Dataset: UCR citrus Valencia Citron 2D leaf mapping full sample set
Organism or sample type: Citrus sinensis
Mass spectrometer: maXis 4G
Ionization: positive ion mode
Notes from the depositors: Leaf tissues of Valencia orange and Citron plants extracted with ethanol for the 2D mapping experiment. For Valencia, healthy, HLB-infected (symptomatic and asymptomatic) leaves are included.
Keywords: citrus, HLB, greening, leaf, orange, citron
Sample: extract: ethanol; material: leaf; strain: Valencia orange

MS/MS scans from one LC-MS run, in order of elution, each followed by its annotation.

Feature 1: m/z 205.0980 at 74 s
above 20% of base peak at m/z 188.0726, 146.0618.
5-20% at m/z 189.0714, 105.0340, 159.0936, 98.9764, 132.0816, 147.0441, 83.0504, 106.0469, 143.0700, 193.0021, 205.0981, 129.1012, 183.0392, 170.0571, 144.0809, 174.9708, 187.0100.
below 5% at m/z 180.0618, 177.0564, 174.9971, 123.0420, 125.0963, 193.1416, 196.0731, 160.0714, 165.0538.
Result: Likely formula C11H12N2O2 ([M+H]+, ion C11H13N2O2+). Confidence 0.90.
Peak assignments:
- 83.0504 C5H7O+
- 105.0340 C7H5O+
- 132.0816 C9H10N+
- 144.0809 C10H10N+
- 146.0618 C9H8NO+
- 147.0441 C9H7O2+
- 188.0726 C11H10NO2+
- 205.0981 C11H13N2O2+ (precursor)
Chance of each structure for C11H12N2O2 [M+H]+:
- Tryptophan, NC(Cc1c[nH]c2ccccc12)C(=O)O (0.26)
- something else (0.74)

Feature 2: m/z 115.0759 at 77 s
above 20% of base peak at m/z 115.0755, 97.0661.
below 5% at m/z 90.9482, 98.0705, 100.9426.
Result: Likely formula C6H10O2 ([M+H]+, ion C6H11O2+). Confidence 0.92.
Peak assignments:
- 97.0661 C6H9O+
- 115.0755 C6H11O2+ (precursor)
Chance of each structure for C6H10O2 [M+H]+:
- Hexane-2,5-dione, CC(=O)CCC(C)=O (0.18)
- 5-Hexanolide, CC1CCCC(=O)O1 (0.04)
- Gamma-Caprolactone, CCC1CCC(=O)O1 (0.03)
- something else (0.75)

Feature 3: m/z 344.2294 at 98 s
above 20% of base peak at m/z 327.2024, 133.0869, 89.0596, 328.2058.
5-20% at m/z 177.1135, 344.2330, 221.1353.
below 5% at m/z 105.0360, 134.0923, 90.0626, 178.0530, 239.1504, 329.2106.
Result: [M+NH4]+ of C14H30O8: heptaethylene glycol, OCCOCCOCCOCCOCCOCCOCCO. Class: Organooxygen compounds. Confidence 0.95.
Peak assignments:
- 89.0596 C4H9O2+
- 133.0869 C6H13O3+
- 177.1135 C8H17O4+
- 327.2024 C14H31O8+
- 344.2330 C14H34NO8+ (precursor)
Chance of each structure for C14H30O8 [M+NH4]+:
- heptaethylene glycol, OCCOCCOCCOCCOCCOCCOCCO (0.95)
- something else (0.05)

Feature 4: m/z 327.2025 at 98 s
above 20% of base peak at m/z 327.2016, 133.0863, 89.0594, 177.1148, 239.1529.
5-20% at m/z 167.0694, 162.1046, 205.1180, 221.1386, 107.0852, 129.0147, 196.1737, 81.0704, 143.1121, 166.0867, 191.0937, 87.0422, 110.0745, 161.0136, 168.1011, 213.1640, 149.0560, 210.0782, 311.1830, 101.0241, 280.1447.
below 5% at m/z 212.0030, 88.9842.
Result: [M+H]+ of C14H30O8: heptaethylene glycol, OCCOCCOCCOCCOCCOCCOCCO. Class: Organooxygen compounds. Confidence 0.97.
Peak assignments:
- 81.0704 C6H9+
- 89.0594 C4H9O2+
- 101.0241 C4H5O3+
- 107.0852 C8H11+
- 133.0863 C6H13O3+
- 221.1386 C10H21O5+
- 327.2016 C14H31O8+ (precursor)
Chance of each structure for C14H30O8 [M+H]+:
- heptaethylene glycol, OCCOCCOCCOCCOCCOCCOCCO (0.97)
- something else (0.03)

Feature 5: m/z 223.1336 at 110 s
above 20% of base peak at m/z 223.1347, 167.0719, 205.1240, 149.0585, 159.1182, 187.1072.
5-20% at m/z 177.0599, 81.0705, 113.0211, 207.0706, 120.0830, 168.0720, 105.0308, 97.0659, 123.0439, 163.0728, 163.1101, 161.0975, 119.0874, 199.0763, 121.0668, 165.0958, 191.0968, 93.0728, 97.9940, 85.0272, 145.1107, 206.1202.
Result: The ion is C13H19O3+. Confidence 0.99.
Peak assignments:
- 81.0705 C6H9+
- 97.0659 C6H9O+
- 123.0439 C7H7O2+
- 159.1182 C12H15+
- 161.0975 C11H13O+
- 167.0719 C9H11O3+
- 205.1240 C13H17O2+
- 223.1347 C13H19O3+ (precursor)

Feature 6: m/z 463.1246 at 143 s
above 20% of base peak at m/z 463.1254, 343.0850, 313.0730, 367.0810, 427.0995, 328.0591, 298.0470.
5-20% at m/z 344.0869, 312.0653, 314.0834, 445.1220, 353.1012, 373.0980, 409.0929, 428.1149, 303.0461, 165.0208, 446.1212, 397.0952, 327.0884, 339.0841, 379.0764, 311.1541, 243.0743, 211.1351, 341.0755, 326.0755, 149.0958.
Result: The ion is C22H23O11+. Class: Flavonoids. Confidence 1.00.
Peak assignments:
- 149.0958 C10H13O+
- 298.0470 C16H10O6+•
- 312.0653 C17H12O6+•
- 313.0730 C17H13O6+
- 327.0884 C18H15O6+
- 328.0591 C17H12O7+•
- 343.0850 C18H15O7+
- 353.1012 C20H17O6+
- 367.0810 C20H15O7+
- 397.0952 C21H17O8+
- 409.0929 C22H17O8+
- 428.1149 C22H20O9+•
- 463.1254 C22H23O11+ (precursor)

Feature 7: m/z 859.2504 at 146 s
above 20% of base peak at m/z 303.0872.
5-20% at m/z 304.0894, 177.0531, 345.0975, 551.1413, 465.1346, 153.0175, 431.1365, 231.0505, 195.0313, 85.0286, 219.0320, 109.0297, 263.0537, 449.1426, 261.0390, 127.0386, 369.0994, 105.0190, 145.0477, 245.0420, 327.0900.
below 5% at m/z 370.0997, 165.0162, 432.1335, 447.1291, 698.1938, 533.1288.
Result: Likely formula C37H46O23 ([M+H]+, ion C37H47O23+). Class: Flavonoids. Confidence 0.91.
Peak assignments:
- 85.0286 C4H5O2+
- 105.0190 C3H5O4+
- 109.0297 C6H5O2+
- 127.0386 C6H7O3+
- 231.0505 C9H11O7+
- 261.0390 C13H9O6+
- 303.0872 C16H15O6+
- 327.0900 C18H15O6+
- 345.0975 C18H17O7+
- 369.0994 C20H17O7+
- 431.1365 C22H23O9+
- 447.1291 C22H23O10+
- 449.1426 C29H21O5+
- 465.1346 C29H21O6+
- 533.1288 C25H25O13+
- 551.1413 C25H27O14+

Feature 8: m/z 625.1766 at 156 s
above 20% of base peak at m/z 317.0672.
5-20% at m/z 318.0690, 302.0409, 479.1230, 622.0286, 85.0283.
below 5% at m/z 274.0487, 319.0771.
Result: Level 3: C28H32O16 | [M+H]+ | isorhamnetin-3-O-rutinoside or isomer | COc1cc(-c2oc3cc(O)cc(O)c3c(=O)c2OC2OC(COC3OC(C)C(O)C(O)C3O)C(O)C(O)C2O)ccc1O Could also be Isorhamnetin 3-O-neohesperidoside (COc1cc(-c2oc3cc(O)cc(O)c3c(=O)c2OC2OC(CO)C(O)C(O)C2OC2OC(C)C(O)C(O)C2O)ccc1O). Class: Flavonoids.
Peak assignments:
- 85.0283 C4H5O2+
- 317.0672 C16H13O7+
- 479.1230 C22H23O12+

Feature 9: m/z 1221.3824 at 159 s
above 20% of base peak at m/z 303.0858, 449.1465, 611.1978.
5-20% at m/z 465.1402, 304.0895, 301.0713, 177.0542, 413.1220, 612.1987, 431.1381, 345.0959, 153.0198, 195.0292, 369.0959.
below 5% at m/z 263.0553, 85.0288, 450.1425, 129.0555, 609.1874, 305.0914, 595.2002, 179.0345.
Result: The ion is C56H69O30+. Class: Flavonoids. Confidence 1.00.
Peak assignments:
- 153.0198 C7H5O4+
- 177.0542 C10H9O3+
- 195.0292 C9H7O5+
- 263.0553 C13H11O6+
- 301.0713 C16H13O6+
- 303.0858 C16H15O6+
- 345.0959 C18H17O7+
- 369.0959 C20H17O7+
- 431.1381 C22H23O9+
- 449.1465 C22H25O10+
- 465.1402 C22H25O11+
Chance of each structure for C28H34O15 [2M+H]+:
- Hesperidin, COc1ccc(C2CC(=O)c3c(O)cc(OC4OC(COC5OC(C)C(O)C(O)C5O)C(O)C(O)C4O)cc3O2)cc1O (0.30)
- Neohesperidin, COc1ccc(C2CC(=O)c3c(O)cc(OC4OC(CO)C(O)C(O)C4OC4OC(C)C(O)C(O)C4O)cc3O2)cc1O (0.15)
- Clematin, COc1cc(C2CC(=O)c3c(O)cc(OC4OC(COC5OC(C)C(O)C(O)C5O)C(O)C(O)C4O)cc3O2)ccc1O (0.04)
- something else (0.51)

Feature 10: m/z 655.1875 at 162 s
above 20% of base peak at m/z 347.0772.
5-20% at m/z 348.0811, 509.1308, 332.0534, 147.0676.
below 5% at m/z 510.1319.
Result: The ion is C29H35O17+. Class: Flavonoids. Confidence 1.00.
Peak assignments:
- 332.0534 C16H12O8+•
- 347.0772 C17H15O8+
- 509.1308 C23H25O13+

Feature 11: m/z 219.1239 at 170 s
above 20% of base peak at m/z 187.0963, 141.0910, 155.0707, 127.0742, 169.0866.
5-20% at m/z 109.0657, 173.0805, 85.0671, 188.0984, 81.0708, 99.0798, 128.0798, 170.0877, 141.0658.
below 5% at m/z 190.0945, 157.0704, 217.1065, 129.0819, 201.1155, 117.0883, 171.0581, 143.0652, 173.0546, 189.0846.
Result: Likely formula C10H18O5 ([M+H]+, ion C10H19O5+). Confidence 0.96.
Peak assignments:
- 81.0708 C6H9+
- 99.0798 C6H11O+
- 109.0657 C7H9O+
- 141.0910 C8H13O2+
- 155.0707 C8H11O3+
- 169.0866 C9H13O3+
- 173.0805 C8H13O4+
- 187.0963 C9H15O4+

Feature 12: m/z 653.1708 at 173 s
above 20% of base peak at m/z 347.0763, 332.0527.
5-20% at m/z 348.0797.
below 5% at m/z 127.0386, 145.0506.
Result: Level 3: related to the [M+H]+ ion of Spinacetin 3-gentiobioside, COc1cc(-c2oc3cc(O)c(OC)c(O)c3c(=O)c2OC2OC(COC3OC(CO)C(O)C(O)C3O)C(O)C(O)C2O)ccc1O, with -H2O (-18.0106 Da). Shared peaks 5, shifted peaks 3. That gives C29H33O17+. Reads as water lost: an anhydro form, or an in-source dehydration ion of the same compound. The link is tentative.
Peak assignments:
- 127.0386 C6H7O3+
- 145.0506 C6H9O4+
- 332.0527 C16H12O8+•
- 347.0763 C17H15O8+

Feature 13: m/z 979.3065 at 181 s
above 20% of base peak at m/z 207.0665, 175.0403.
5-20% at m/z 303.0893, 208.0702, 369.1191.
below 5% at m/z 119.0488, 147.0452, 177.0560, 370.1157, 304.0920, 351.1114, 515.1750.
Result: Likely formula C45H54O24 ([M+H]+, ion C45H55O24+). Confidence 0.96.
Peak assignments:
- 119.0488 C8H7O+
- 147.0452 C9H7O2+
- 175.0403 C10H7O3+
- 177.0560 C10H9O3+
- 207.0665 C11H11O4+
- 303.0893 C16H15O6+
- 369.1191 C17H21O9+

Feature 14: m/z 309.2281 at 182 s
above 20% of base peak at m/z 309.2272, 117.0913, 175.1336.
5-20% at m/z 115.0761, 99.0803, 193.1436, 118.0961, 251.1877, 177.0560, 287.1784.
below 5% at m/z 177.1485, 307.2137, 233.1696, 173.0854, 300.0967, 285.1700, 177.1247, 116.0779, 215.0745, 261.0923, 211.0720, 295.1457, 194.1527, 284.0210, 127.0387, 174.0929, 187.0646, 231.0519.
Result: Likely formula C15H32O6 ([M+H]+, ion C15H33O6+). Class: Organooxygen compounds. Confidence 0.94.
Peak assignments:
- 99.0803 C6H11O+
- 115.0761 C6H11O2+
- 117.0913 C6H13O2+
- 175.1336 C9H19O3+
- 177.1485 C9H21O3+
- 193.1436 C9H21O4+
- 251.1877 C12H27O5+
- 309.2272 C15H33O6+ (precursor)
Chance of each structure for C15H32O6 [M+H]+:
- PPG (5), CC(O)COC(C)COC(C)COC(C)COC(C)CO (0.19)
- OCCCOCCCOCCCOCCCOCCCO (0.10)
- CC(O)COCC(C)OC(C)COCC(C)OC(C)CO (0.08)
- CC(O)COC(C)COCC(C)OCC(C)OCC(C)O (0.05)
- CC(O)COCC(C)OCC(C)OCC(C)OCC(C)O (in silico) (0.03)
- something else (0.55)

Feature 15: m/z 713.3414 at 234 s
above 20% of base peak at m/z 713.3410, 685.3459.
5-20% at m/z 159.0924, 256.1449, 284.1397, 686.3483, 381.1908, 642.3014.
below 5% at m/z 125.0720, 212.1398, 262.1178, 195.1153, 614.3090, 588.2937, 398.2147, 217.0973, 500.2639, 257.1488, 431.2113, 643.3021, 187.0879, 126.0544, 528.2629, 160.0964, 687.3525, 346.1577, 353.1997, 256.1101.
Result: Likely formula C37H44N8O7 ([M+H]+, ion C37H45N8O7+). Class: Carboxylic acids and derivatives. Confidence 0.97.
Peak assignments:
- 125.0720 C6H9N2O+
- 159.0924 C10H11N2+
- 187.0879 C11H11N2O+
- 212.1398 C10H18N3O2+
- 217.0973 C12H13N2O2+
- 256.1101 C14H14N3O2+
- 256.1449 C15H18N3O+
- 284.1397 C16H18N3O2+
- 346.1577 C21H20N3O2+
- 614.3090 C33H40N7O5+
- 642.3014 C34H40N7O6+
- 685.3459 C36H45N8O6+
- 713.3410 C37H45N8O7+ (precursor)
Chance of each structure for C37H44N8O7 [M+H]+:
- CC1NC(=O)CNC(=O)CNC(=O)C(Cc2ccccc2)NC(=O)C(Cc2c[nH]c3ccccc23)NC(=O)C2CCCN2C(=O)C2CCCN2C1=O (in silico) (0.21)
- something else (0.79)

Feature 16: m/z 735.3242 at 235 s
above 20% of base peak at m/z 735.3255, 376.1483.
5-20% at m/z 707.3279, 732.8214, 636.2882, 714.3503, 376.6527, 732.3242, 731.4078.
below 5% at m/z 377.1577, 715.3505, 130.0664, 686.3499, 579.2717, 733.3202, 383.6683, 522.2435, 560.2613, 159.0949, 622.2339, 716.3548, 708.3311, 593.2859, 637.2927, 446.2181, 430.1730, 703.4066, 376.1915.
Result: Likely formula C37H44N8O7 ([M+Na]+, ion C37H44N8NaO7+). Class: Carboxylic acids and derivatives. This ion alone may not settle the call. Confidence 0.93.
Peak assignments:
- 130.0664 C9H8N+
- 636.2882 C36H38N5O6+
- 707.3279 C36H44N8NaO6+

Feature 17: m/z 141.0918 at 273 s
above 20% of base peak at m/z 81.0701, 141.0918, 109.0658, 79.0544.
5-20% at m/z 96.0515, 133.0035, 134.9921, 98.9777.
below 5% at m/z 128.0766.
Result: The ion is C8H13O2+. Confidence 1.00.
Peak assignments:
- 79.0544 C6H7+
- 81.0701 C6H9+
- 109.0658 C7H9O+
- 141.0918 C8H13O2+ (precursor)

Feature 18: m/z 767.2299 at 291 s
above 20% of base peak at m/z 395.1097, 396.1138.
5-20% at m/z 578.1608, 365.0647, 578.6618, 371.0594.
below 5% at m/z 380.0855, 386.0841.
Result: The ion is C40H40NaO14+. Class: Flavonoids. Confidence 1.00.
Peak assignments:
- 371.0594 C13H16NaO11+

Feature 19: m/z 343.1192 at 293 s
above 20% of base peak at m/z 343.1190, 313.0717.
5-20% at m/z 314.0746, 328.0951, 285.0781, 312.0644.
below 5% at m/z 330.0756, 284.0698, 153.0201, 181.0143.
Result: Tentative: 6-Demethoxytangeretin (C19H18O6, [M+H]+), c1(OC)cc(OC)c(OC)c2oc(-c3ccc(OC)cc3)cc(=O)c12, or a close isomer. Class: Flavonoids.
Peak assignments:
- 153.0201 C7H5O4+
- 181.0143 C8H5O5+
- 285.0781 C16H13O5+
- 313.0717 C17H13O6+
- 328.0951 C18H16O6+•
- 343.1190 C19H19O6+ (precursor)

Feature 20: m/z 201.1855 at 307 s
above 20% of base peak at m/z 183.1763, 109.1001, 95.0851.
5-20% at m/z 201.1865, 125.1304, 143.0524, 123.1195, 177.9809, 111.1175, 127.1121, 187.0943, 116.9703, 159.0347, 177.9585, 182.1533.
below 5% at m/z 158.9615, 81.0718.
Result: The ion is C12H25O2+. Confidence 0.97.
Peak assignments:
- 95.0851 C7H11+
- 111.1175 C8H15+
- 127.1121 C8H15O+
- 183.1763 C12H23O+
- 201.1865 C12H25O2+ (precursor)

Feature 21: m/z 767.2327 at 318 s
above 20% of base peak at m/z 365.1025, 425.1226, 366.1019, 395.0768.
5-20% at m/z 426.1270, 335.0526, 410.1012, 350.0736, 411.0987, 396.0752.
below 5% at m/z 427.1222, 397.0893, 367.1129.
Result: The ion is C40H40NaO14+. Confidence 0.96.
Peak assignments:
- 411.0987 C27H16NaO3+
Chance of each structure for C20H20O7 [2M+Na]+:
- Tangeritin, COc1ccc(-c2cc(=O)c3c(OC)c(OC)c(OC)c(OC)c3o2)cc1 (0.17)
- something else (0.83)

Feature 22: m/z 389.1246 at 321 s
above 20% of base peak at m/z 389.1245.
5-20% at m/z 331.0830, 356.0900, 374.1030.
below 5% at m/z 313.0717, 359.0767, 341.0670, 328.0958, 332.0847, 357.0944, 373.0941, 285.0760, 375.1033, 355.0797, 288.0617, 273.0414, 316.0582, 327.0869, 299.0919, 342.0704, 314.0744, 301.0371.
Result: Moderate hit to Artemetin, c1(=O)c(OC)c(-c2ccc(OC)c(OC)c2)oc2cc(OC)c(OC)c(O)c12; C20H20O8 as [M+H]+. The formula is firmer than the structure. Belongs to Flavonoids.
Peak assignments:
- 285.0760 C16H13O5+
- 299.0919 C17H15O5+
- 313.0717 C17H13O6+
- 327.0869 C18H15O6+
- 328.0958 C18H16O6+•
- 331.0830 C17H15O7+
- 341.0670 C18H13O7+
- 356.0900 C19H16O7+•
- 359.0767 C18H15O8+
- 373.0941 C19H17O8+
- 374.1030 C19H18O8+•
- 389.1245 C20H21O8+ (precursor)
